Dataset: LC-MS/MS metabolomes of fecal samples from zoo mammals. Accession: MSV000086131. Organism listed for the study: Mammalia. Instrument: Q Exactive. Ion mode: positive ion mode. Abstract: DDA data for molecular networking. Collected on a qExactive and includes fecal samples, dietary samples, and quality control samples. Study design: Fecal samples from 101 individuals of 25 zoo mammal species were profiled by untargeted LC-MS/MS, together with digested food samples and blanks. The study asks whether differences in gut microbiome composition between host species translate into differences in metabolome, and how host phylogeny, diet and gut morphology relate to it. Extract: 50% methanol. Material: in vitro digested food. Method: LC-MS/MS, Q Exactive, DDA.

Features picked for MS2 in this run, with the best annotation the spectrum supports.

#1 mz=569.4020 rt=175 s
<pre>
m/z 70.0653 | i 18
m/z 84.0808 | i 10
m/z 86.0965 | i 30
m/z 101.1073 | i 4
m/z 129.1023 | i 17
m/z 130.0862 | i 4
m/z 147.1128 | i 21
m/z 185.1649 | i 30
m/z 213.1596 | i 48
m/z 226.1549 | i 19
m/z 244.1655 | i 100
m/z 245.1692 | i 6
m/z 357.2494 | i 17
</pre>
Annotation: C28H53N6O6+; most likely C28H52N6O6 as [M+H]+. No structure assigned. Likely class: Polypeptides. Confidence 0.97.
Assigned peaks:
70.0653 = C4H8N+
84.0808 = C5H10N+
86.0965 = C5H12N+
101.1073 = C5H13N2+
129.1023 = C6H13N2O+
130.0862 = C6H12NO2+
147.1128 = C6H15N2O2+
185.1649 = C10H21N2O+
213.1596 = C11H21N2O2+
226.1549 = C11H20N3O2+
244.1655 = C11H22N3O3+
357.2494 = C17H33N4O4+

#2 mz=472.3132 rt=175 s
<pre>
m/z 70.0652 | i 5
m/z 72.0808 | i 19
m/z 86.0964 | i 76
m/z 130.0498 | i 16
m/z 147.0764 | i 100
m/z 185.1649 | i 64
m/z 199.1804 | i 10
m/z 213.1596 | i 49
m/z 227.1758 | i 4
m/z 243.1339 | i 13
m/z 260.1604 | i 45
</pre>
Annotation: C22H42N5O6+; most likely C22H41N5O6 as [M+H]+. No structure assigned. Likely class: Polypeptides. Confidence 0.99.
Assigned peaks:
70.0652 = C4H8N+
72.0808 = C4H10N+
86.0964 = C5H12N+
130.0498 = C5H8NO3+
147.0764 = C5H11N2O3+
185.1649 = C10H21N2O+
199.1804 = C11H23N2O+
213.1596 = C11H21N2O2+
227.1758 = C12H23N2O2+
243.1339 = C11H19N2O4+
260.1604 = C11H22N3O4+

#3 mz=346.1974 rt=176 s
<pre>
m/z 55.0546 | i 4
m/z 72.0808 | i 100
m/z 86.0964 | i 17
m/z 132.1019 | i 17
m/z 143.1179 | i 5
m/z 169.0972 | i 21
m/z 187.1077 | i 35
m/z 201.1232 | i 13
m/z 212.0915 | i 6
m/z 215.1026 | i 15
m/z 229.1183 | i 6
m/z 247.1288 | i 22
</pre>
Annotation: C15H28N3O6+; most likely C15H27N3O6 as [M+H]+. No structure assigned. Likely class: Polypeptides. Confidence 1.00.
Assigned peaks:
55.0546 = C4H7+
72.0808 = C4H10N+
86.0964 = C5H12N+
132.1019 = C6H14NO2+
143.1179 = C7H15N2O+
169.0972 = C8H13N2O2+
187.1077 = C8H15N2O3+
201.1232 = C9H17N2O3+
212.0915 = C10H14NO4+
215.1026 = C9H15N2O4+
229.1183 = C10H17N2O4+
247.1288 = C10H19N2O5+
Possible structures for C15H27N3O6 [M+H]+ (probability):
Val-Asp-Ile, CCC(C)C(NC(=O)C(CC(=O)O)NC(=O)C(N)C(C)C)C(=O)O: 0.09
Val-Asp-Leu, CC(C)CC(NC(=O)C(CC(=O)O)NC(=O)C(N)C(C)C)C(=O)O: 0.07
none of these: 0.84

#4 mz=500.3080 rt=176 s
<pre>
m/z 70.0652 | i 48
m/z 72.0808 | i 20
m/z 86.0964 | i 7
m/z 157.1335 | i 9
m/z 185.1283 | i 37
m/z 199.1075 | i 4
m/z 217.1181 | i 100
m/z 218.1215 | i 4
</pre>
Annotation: Ion formula C23H42N5O7+; adduct and structure open. Likely class: Polypeptides. Confidence 0.99.
Assigned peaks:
70.0652 = C4H8N+
72.0808 = C4H10N+
86.0964 = C5H12N+
157.1335 = C8H17N2O+
185.1283 = C9H17N2O2+
199.1075 = C9H15N2O3+
217.1181 = C9H17N2O4+

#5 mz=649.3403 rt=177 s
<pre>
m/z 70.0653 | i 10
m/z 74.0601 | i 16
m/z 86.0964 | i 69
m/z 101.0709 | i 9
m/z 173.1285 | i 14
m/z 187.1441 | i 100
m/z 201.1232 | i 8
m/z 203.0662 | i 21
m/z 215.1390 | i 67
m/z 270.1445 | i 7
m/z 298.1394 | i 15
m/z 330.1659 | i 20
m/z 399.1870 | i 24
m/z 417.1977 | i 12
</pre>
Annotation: C27H49N6O12+; most likely C27H48N6O12 as [M+H]+. No structure assigned. Likely class: Carboxylic acids and derivatives. Confidence 0.99.
Assigned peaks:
70.0653 = C4H8N+
74.0601 = C3H8NO+
86.0964 = C5H12N+
101.0709 = C4H9N2O+
173.1285 = C8H17N2O2+
187.1441 = C9H19N2O2+
201.1232 = C9H17N2O3+
203.0662 = C7H11N2O5+
215.1390 = C10H19N2O3+
270.1445 = C12H20N3O4+
298.1394 = C13H20N3O5+
330.1659 = C14H24N3O6+

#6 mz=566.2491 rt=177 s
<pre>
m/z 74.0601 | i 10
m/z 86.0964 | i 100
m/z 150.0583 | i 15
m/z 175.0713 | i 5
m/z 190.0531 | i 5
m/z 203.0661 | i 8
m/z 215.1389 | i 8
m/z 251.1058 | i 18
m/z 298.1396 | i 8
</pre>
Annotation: Ion formula C22H40N5O10S+; adduct and structure open. Likely class: Polypeptides. Confidence 0.97.
Assigned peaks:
74.0601 = C3H8NO+
86.0964 = C5H12N+
150.0583 = C5H12NO2S+
175.0713 = C6H11N2O4+
190.0531 = C7H12NO3S+
203.0661 = C7H11N2O5+
215.1389 = C10H19N2O3+
298.1396 = C13H20N3O5+

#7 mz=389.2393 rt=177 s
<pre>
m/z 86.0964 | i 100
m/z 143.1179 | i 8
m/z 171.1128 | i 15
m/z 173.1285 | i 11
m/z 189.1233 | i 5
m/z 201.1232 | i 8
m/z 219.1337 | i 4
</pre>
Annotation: C17H33N4O6+; most likely C17H32N4O6 as [M+H]+. No structure assigned. Likely class: Polypeptides. Confidence 0.98.
Assigned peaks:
86.0964 = C5H12N+
143.1179 = C7H15N2O+
171.1128 = C8H15N2O2+
173.1285 = C8H17N2O2+
189.1233 = C8H17N2O3+
201.1232 = C9H17N2O3+
219.1337 = C9H19N2O4+

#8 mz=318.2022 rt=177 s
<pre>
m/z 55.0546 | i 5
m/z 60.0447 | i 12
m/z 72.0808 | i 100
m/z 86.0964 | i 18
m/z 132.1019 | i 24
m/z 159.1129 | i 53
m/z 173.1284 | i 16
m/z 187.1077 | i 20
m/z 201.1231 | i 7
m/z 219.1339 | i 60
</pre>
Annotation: C14H28N3O5+; most likely C14H27N3O5 as [M+H]+. No structure assigned. Likely class: Polypeptides. Confidence 1.00.
Assigned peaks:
55.0546 = C4H7+
60.0447 = C2H6NO+
72.0808 = C4H10N+
86.0964 = C5H12N+
132.1019 = C6H14NO2+
159.1129 = C7H15N2O2+
173.1284 = C8H17N2O2+
187.1077 = C8H15N2O3+
201.1231 = C9H17N2O3+
219.1339 = C9H19N2O4+
Possible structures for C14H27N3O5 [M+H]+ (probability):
Val-Ser-Leu, CC(C)CC(NC(=O)C(CO)NC(=O)C(N)C(C)C)C(=O)O: 0.30
Val-Ser-Ile, CCC(C)C(NC(=O)C(CO)NC(=O)C(N)C(C)C)C(=O)O: 0.09
none of these: 0.61

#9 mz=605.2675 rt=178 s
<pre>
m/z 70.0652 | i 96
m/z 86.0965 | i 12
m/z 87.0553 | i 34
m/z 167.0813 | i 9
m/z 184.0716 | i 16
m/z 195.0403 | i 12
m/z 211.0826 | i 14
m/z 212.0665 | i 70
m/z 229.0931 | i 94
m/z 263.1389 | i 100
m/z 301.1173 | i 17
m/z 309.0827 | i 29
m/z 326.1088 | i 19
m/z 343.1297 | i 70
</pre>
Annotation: C26H37N8O9+; most likely C26H36N8O9 as [M+H]+. No structure assigned. Confidence 0.90.
Assigned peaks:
70.0652 = C4H8N+
86.0965 = C5H12N+
87.0553 = C3H7N2O+
167.0813 = C8H11N2O2+
184.0716 = C7H10N3O3+
195.0403 = C8H7N2O4+
211.0826 = C8H11N4O3+
212.0665 = C8H10N3O4+
229.0931 = C8H13N4O4+
263.1389 = C14H19N2O3+
309.0827 = C12H13N4O6+
326.1088 = C12H16N5O6+
343.1297 = C18H19N2O5+
Possible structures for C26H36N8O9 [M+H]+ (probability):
NC(=O)CC(N)C(=O)NC(CC(N)=O)C(=O)NC(CC(N)=O)C(=O)N1CCCC1C(=O)NC(Cc1ccccc1)C(=O)O (in silico): 0.23
none of these: 0.77

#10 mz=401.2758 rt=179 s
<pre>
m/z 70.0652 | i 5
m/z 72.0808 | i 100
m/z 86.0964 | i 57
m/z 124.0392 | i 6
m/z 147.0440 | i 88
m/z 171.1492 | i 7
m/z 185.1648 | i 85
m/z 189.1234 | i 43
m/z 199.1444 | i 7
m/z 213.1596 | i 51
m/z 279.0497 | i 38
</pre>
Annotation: C19H37N4O5+; most likely C19H36N4O5 as [M+H]+. No structure assigned. Likely class: Polypeptides. Confidence 0.94.
Assigned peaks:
70.0652 = C4H8N+
72.0808 = C4H10N+
86.0964 = C5H12N+
124.0392 = C6H6NO2+
147.0440 = C9H7O2+
171.1492 = C9H19N2O+
185.1648 = C10H21N2O+
189.1234 = C8H17N2O3+
199.1444 = C10H19N2O2+
213.1596 = C11H21N2O2+

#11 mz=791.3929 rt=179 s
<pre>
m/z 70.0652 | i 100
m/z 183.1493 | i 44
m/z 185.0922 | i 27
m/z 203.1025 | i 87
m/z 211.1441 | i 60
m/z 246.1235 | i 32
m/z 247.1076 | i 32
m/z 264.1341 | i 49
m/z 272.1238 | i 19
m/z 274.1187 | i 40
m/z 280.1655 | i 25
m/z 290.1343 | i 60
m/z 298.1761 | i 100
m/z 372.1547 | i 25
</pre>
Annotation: C36H55N8O12+; most likely C36H54N8O12 as [M+H]+. No structure assigned. Likely class: Polypeptides. Confidence 0.98.
Assigned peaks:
70.0652 = C4H8N+
183.1493 = C10H19N2O+
185.0922 = C8H13N2O3+
203.1025 = C8H15N2O4+
211.1441 = C11H19N2O2+
246.1235 = C13H16N3O2+
247.1076 = C13H15N2O3+
264.1341 = C13H18N3O3+
272.1238 = C11H18N3O5+
274.1187 = C14H16N3O3+
280.1655 = C14H22N3O3+
290.1343 = C11H20N3O6+
298.1761 = C14H24N3O4+
372.1547 = C19H22N3O5+
Possible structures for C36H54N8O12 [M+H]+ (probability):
CC(C)CC(NC(=O)C1CCCN1C(=O)C(Cc1ccc(O)cc1)NC(=O)C(N)CCC(N)=O)C(=O)NC(CO)C(=O)N1CCCC1C(=O)NC(CO)C(=O)O (in silico): 0.08
CCC(C)C(NC(=O)C1CCCN1C(=O)C(Cc1ccc(O)cc1)NC(=O)C(N)CCC(N)=O)C(=O)NC(CO)C(=O)N1CCCC1C(=O)NC(CO)C(=O)O (in silico): 0.04
none of these: 0.88

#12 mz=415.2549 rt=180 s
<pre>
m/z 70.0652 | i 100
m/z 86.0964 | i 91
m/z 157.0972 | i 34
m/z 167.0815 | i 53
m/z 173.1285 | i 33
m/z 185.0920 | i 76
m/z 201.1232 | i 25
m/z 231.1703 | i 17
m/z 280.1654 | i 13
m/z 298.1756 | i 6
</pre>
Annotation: C19H35N4O6+; most likely C19H34N4O6 as [M+H]+. No structure assigned. Likely class: Polypeptides. Confidence 1.00.
Assigned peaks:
70.0652 = C4H8N+
86.0964 = C5H12N+
157.0972 = C7H13N2O2+
167.0815 = C8H11N2O2+
173.1285 = C8H17N2O2+
185.0920 = C8H13N2O3+
201.1232 = C9H17N2O3+
231.1703 = C11H23N2O3+
280.1654 = C14H22N3O3+
298.1756 = C14H24N3O4+
Possible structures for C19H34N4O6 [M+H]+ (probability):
CCC(C)C(NC(=O)C(CO)NC(=O)C1CCCN1)C(=O)NC(C(=O)O)C(C)C (in silico): 0.17
CC(C)CC(NC(=O)C(CO)NC(=O)C1CCCN1)C(=O)NC(C(=O)O)C(C)C (in silico): 0.03
none of these: 0.80

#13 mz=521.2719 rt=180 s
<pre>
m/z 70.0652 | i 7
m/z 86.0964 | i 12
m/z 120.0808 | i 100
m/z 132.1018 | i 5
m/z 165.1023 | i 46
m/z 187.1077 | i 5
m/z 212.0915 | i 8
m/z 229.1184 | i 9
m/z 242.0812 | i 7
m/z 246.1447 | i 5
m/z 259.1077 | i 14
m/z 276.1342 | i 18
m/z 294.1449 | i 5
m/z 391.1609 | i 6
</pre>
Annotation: C24H37N6O7+; most likely C24H36N6O7 as [M+H]+. No structure assigned. Likely class: Polypeptides. Confidence 0.94.
Assigned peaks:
70.0652 = C4H8N+
86.0964 = C5H12N+
120.0808 = C8H10N+
132.1018 = C6H14NO2+
165.1023 = C9H13N2O+
187.1077 = C8H15N2O3+
212.0915 = C10H14NO4+
229.1184 = C10H17N2O4+
242.0812 = C14H12NO3+
246.1447 = C10H20N3O4+
259.1077 = C14H15N2O3+
276.1342 = C14H18N3O3+
294.1449 = C14H20N3O4+
391.1609 = C18H23N4O6+

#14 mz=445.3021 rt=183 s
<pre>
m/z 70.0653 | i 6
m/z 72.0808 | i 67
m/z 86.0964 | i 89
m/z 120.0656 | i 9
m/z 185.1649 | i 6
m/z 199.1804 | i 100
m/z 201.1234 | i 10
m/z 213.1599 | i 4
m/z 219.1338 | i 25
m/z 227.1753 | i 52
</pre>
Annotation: C21H41N4O6+; most likely C21H40N4O6 as [M+H]+. No structure assigned. Likely class: Polypeptides. Confidence 0.99.
Assigned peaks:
70.0653 = C4H8N+
72.0808 = C4H10N+
86.0964 = C5H12N+
120.0656 = C4H10NO3+
185.1649 = C10H21N2O+
199.1804 = C11H23N2O+
201.1234 = C9H17N2O3+
213.1599 = C11H21N2O2+
219.1338 = C9H19N2O4+
227.1753 = C12H23N2O2+

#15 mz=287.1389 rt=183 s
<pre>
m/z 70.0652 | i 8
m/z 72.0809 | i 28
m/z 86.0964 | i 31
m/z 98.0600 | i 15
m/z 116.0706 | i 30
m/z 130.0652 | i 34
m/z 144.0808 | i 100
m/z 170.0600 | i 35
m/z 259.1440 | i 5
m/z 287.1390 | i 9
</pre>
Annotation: Ion formula C16H19N2O3+; adduct and structure open. Likely class: Carboxylic acids and derivatives. Confidence 0.99.
Assigned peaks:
70.0652 = C4H8N+
72.0809 = C4H10N+
86.0964 = C5H12N+
98.0600 = C5H8NO+
116.0706 = C5H10NO2+
130.0652 = C9H8N+
144.0808 = C10H10N+
170.0600 = C11H8NO+
259.1440 = C15H19N2O2+
287.1390 = C16H19N2O3+ (precursor)

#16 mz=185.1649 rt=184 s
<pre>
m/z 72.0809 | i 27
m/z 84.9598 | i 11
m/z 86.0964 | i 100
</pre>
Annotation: Ion formula C10H21N2O+; adduct and structure open. Confidence 1.00.
Assigned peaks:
72.0809 = C4H10N+
86.0964 = C5H12N+

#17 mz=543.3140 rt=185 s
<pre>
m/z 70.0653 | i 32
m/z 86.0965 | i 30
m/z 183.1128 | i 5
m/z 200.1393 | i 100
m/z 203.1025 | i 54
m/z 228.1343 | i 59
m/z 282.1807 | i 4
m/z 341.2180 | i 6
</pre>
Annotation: C24H43N6O8+; most likely C24H42N6O8 as [M+H]+. No structure assigned. Likely class: Polypeptides. Confidence 0.99.
Assigned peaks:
70.0653 = C4H8N+
86.0965 = C5H12N+
183.1128 = C9H15N2O2+
200.1393 = C9H18N3O2+
203.1025 = C8H15N2O4+
228.1343 = C10H18N3O3+
282.1807 = C14H24N3O3+

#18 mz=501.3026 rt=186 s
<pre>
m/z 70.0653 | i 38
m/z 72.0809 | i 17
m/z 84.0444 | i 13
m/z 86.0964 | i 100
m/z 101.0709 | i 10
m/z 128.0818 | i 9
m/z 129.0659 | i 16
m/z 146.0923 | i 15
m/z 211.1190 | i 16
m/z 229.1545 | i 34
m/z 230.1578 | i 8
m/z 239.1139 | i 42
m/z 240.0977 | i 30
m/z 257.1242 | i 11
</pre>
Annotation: C22H41N6O7+; most likely C22H40N6O7 as [M+H]+. No structure assigned. Likely class: Polypeptides. Confidence 0.94.
Assigned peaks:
70.0653 = C4H8N+
72.0809 = C4H10N+
84.0444 = C4H6NO+
86.0964 = C5H12N+
101.0709 = C4H9N2O+
128.0818 = C5H10N3O+
129.0659 = C5H9N2O2+
146.0923 = C5H12N3O2+
211.1190 = C9H15N4O2+
229.1545 = C11H21N2O3+
239.1139 = C10H15N4O3+
240.0977 = C10H14N3O4+
257.1242 = C10H17N4O4+

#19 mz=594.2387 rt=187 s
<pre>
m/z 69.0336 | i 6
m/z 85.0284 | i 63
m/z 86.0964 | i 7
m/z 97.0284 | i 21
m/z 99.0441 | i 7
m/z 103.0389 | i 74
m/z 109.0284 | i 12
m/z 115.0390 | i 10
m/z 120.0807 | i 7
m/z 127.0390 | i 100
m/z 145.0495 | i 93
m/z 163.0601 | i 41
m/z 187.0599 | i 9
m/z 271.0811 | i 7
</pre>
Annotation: Ion formula C25H40NO15+; adduct and structure open. Likely class: Saccharolipids. Confidence 1.00.
Assigned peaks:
69.0336 = C4H5O+
85.0284 = C4H5O2+
97.0284 = C5H5O2+
99.0441 = C5H7O2+
103.0389 = C4H7O3+
109.0284 = C6H5O2+
115.0390 = C5H7O3+
127.0390 = C6H7O3+
145.0495 = C6H9O4+
163.0601 = C6H11O5+
187.0599 = C8H11O5+
271.0811 = C12H15O7+

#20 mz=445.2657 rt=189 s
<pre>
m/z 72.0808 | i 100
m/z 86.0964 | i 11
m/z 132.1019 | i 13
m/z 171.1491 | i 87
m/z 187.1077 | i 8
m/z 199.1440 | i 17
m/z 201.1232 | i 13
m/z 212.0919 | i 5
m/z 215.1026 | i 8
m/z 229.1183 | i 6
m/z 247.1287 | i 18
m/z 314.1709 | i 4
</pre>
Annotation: C20H37N4O7+; most likely C20H36N4O7 as [M+H]+. No structure assigned. Confidence 0.98.
Assigned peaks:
72.0808 = C4H10N+
86.0964 = C5H12N+
132.1019 = C6H14NO2+
171.1491 = C9H19N2O+
187.1077 = C8H15N2O3+
199.1440 = C10H19N2O2+
201.1232 = C9H17N2O3+
212.0919 = C10H14NO4+
215.1026 = C9H15N2O4+
229.1183 = C10H17N2O4+
247.1287 = C10H19N2O5+
314.1709 = C14H24N3O5+
Possible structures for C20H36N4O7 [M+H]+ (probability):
CC(C)CC(NC(=O)C(CC(=O)O)NC(=O)C(NC(=O)C(N)C(C)C)C(C)C)C(=O)O (in silico): 0.16
CCC(C)C(NC(=O)C(CC(=O)O)NC(=O)C(NC(=O)C(N)C(C)C)C(C)C)C(=O)O (in silico): 0.05
none of these: 0.79

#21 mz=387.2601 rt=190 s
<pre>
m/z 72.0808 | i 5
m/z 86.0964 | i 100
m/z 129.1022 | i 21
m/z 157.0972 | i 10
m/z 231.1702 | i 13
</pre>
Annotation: C18H35N4O5+; most likely C18H34N4O5 as [M+H]+. No structure assigned. Likely class: Polypeptides. Confidence 0.99.
Assigned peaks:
72.0808 = C4H10N+
86.0964 = C5H12N+
129.1022 = C6H13N2O+
157.0972 = C7H13N2O2+
231.1702 = C11H23N2O3+

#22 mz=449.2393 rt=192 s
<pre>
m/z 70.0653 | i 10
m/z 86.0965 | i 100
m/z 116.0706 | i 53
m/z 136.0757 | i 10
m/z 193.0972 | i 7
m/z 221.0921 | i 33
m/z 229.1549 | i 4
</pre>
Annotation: C22H33N4O6+; most likely C22H32N4O6 as [M+H]+. No structure assigned. Confidence 0.93.
Assigned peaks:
70.0653 = C4H8N+
86.0965 = C5H12N+
116.0706 = C5H10NO2+
136.0757 = C8H10NO+
193.0972 = C10H13N2O2+
221.0921 = C11H13N2O3+
229.1549 = C11H21N2O3+

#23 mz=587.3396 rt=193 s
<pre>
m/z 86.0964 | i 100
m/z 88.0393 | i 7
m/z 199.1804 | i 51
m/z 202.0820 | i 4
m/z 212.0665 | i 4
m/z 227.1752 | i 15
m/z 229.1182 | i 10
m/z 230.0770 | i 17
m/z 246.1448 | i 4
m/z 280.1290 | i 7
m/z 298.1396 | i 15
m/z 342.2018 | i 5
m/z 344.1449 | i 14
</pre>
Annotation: C26H47N6O9+; most likely C26H46N6O9 as [M+H]+. No structure assigned. Confidence 0.92.
Assigned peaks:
86.0964 = C5H12N+
88.0393 = C3H6NO2+
199.1804 = C11H23N2O+
202.0820 = C7H12N3O4+
212.0665 = C8H10N3O4+
227.1752 = C12H23N2O2+
229.1182 = C10H17N2O4+
230.0770 = C8H12N3O5+
246.1448 = C10H20N3O4+
280.1290 = C13H18N3O4+
298.1396 = C13H20N3O5+
342.2018 = C16H28N3O5+
344.1449 = C14H22N3O7+

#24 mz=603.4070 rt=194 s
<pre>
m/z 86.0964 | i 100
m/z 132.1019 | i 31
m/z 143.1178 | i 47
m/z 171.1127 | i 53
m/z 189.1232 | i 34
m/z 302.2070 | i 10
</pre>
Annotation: Ion formula C28H55N6O8+; adduct and structure open. Confidence 0.98.
Assigned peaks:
86.0964 = C5H12N+
132.1019 = C6H14NO2+
143.1178 = C7H15N2O+
171.1127 = C8H15N2O2+
189.1232 = C8H17N2O3+
302.2070 = C14H28N3O4+

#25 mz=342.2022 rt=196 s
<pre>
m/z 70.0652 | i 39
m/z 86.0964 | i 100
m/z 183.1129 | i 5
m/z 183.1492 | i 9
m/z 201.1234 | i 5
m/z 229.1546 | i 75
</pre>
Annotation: C16H28N3O5+; most likely C16H27N3O5 as [M+H]+. No structure assigned. Confidence 0.84.
Assigned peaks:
70.0652 = C4H8N+
86.0964 = C5H12N+
183.1129 = C9H15N2O2+
183.1492 = C10H19N2O+
201.1234 = C9H17N2O3+
229.1546 = C11H21N2O3+

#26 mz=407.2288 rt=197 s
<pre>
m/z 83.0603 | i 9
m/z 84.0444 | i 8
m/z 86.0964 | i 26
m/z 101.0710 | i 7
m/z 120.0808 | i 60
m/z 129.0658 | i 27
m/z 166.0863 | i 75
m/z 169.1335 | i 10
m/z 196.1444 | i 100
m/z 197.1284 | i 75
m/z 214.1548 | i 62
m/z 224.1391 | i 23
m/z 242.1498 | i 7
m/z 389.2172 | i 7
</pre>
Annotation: C20H31N4O5+; most likely C20H30N4O5 as [M+H]+. No structure assigned. Likely class: Polypeptides. Confidence 0.99.
Assigned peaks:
83.0603 = C4H7N2+
84.0444 = C4H6NO+
86.0964 = C5H12N+
101.0710 = C4H9N2O+
120.0808 = C8H10N+
129.0658 = C5H9N2O2+
166.0863 = C9H12NO2+
169.1335 = C9H17N2O+
196.1444 = C10H18N3O+
197.1284 = C10H17N2O2+
214.1548 = C10H20N3O2+
224.1391 = C11H18N3O2+
242.1498 = C11H20N3O3+
389.2172 = C20H29N4O4+
Possible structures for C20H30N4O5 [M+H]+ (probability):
Gln-Leu-Phe, CC(C)CC(NC(=O)C(N)CCC(N)=O)C(=O)NC(Cc1ccccc1)C(=O)O: 0.43
Gln-Ile-Phe, CCC(C)C(NC(=O)C(N)CCC(N)=O)C(=O)NC(Cc1ccccc1)C(=O)O: 0.12
none of these: 0.45

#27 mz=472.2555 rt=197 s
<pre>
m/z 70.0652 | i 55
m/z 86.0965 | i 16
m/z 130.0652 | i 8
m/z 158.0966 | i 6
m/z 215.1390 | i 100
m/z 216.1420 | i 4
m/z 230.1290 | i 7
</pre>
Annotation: Ion formula C24H34N5O5+; adduct and structure open. Likely class: Polypeptides. Confidence 1.00.
Assigned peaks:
70.0652 = C4H8N+
86.0965 = C5H12N+
130.0652 = C9H8N+
158.0966 = C11H12N+
215.1390 = C10H19N2O3+
230.1290 = C13H16N3O+

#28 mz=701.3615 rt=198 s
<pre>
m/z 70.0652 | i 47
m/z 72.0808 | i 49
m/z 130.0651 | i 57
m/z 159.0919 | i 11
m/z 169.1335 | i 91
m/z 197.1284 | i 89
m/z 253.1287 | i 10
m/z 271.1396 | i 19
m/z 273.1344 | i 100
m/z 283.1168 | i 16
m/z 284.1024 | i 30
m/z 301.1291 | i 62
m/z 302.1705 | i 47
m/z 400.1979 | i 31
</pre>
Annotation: C33H49N8O9+; most likely C33H48N8O9 as [M+H]+. No structure assigned. Likely class: Polypeptides. Confidence 0.98.
Assigned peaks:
70.0652 = C4H8N+
72.0808 = C4H10N+
130.0651 = C9H8N+
159.0919 = C10H11N2+
169.1335 = C9H17N2O+
197.1284 = C10H17N2O2+
273.1344 = C14H17N4O2+
283.1168 = C14H19O6+
284.1024 = C15H14N3O3+
302.1705 = C13H24N3O5+
400.1979 = C20H26N5O4+
Possible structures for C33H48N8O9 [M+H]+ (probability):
CC(C)C(NC(=O)C1CCCN1C(=O)C(NC(=O)C(Cc1c[nH]c2ccccc12)NC(=O)C(N)CC(N)=O)C(C)C)C(=O)NC(CO)C(=O)O (in silico): 0.13
none of these: 0.87

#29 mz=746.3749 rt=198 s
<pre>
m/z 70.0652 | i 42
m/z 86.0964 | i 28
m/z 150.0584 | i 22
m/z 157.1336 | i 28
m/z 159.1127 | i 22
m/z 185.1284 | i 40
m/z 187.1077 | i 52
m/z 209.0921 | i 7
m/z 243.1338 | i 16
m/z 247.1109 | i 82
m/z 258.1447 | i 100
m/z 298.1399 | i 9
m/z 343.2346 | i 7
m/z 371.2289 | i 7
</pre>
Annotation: Ion formula C32H56N7O11S+; adduct and structure open. Likely class: Carboxylic acids and derivatives. Confidence 0.92.
Assigned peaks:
70.0652 = C4H8N+
86.0964 = C5H12N+
150.0584 = C5H12NO2S+
157.1336 = C8H17N2O+
159.1127 = C7H15N2O2+
185.1284 = C9H17N2O2+
187.1077 = C8H15N2O3+
209.0921 = C10H13N2O3+
243.1338 = C11H19N2O4+
258.1447 = C11H20N3O4+
298.1399 = C13H20N3O5+
343.2346 = C16H31N4O4+
371.2289 = C17H31N4O5+

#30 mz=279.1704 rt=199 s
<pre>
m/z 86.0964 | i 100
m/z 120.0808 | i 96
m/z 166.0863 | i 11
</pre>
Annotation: Ion formula C15H23N2O3+; adduct and structure open. May be an in-source fragment. Confidence 1.00.
Assigned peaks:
86.0964 = C5H12N+
120.0808 = C8H10N+
166.0863 = C9H12NO2+

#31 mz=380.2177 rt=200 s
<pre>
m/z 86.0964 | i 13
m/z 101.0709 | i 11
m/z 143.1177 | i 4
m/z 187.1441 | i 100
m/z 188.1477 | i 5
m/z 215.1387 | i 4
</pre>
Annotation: C19H30N3O5+; most likely C19H29N3O5 as [M+H]+. No structure assigned. Likely class: Polypeptides. Confidence 1.00.
Assigned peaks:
86.0964 = C5H12N+
101.0709 = C4H9N2O+
143.1177 = C7H15N2O+
187.1441 = C9H19N2O2+
215.1387 = C10H19N2O3+
Possible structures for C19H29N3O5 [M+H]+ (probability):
Thr-Ile-Phe, CCC(C)C(NC(=O)C(N)C(C)O)C(=O)NC(Cc1ccccc1)C(=O)O: 0.44
Thr-Leu-Phe, CC(C)CC(NC(=O)C(N)C(C)O)C(=O)NC(Cc1ccccc1)C(=O)O: 0.07
none of these: 0.49

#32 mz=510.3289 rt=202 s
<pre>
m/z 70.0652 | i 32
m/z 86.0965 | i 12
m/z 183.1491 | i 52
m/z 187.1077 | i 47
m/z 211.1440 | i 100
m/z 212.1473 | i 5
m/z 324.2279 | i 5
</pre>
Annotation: C25H44N5O6+; most likely C25H43N5O6 as [M+H]+. No structure assigned. Confidence 0.99.
Assigned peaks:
70.0652 = C4H8N+
86.0965 = C5H12N+
183.1491 = C10H19N2O+
187.1077 = C8H15N2O3+
211.1440 = C11H19N2O2+
324.2279 = C17H30N3O3+

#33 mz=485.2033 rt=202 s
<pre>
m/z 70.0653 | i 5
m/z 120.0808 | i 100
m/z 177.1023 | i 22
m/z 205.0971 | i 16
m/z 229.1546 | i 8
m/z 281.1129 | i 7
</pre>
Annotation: C24H29N4O7+; most likely C24H28N4O7 as [M+H]+. No structure assigned. Likely class: Polypeptides. Confidence 0.99.
Assigned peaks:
70.0653 = C4H8N+
120.0808 = C8H10N+
177.1023 = C10H13N2O+
205.0971 = C11H13N2O2+
229.1546 = C11H21N2O3+
281.1129 = C13H17N2O5+
Possible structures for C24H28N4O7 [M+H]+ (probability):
NCC(=O)NC(Cc1ccccc1)C(=O)NC(Cc1ccccc1)C(=O)NC(CC(=O)O)C(=O)O (in silico): 0.17
NC(Cc1ccccc1)C(=O)NCC(=O)NC(Cc1ccccc1)C(=O)NC(CC(=O)O)C(=O)O (in silico): 0.06
none of these: 0.77
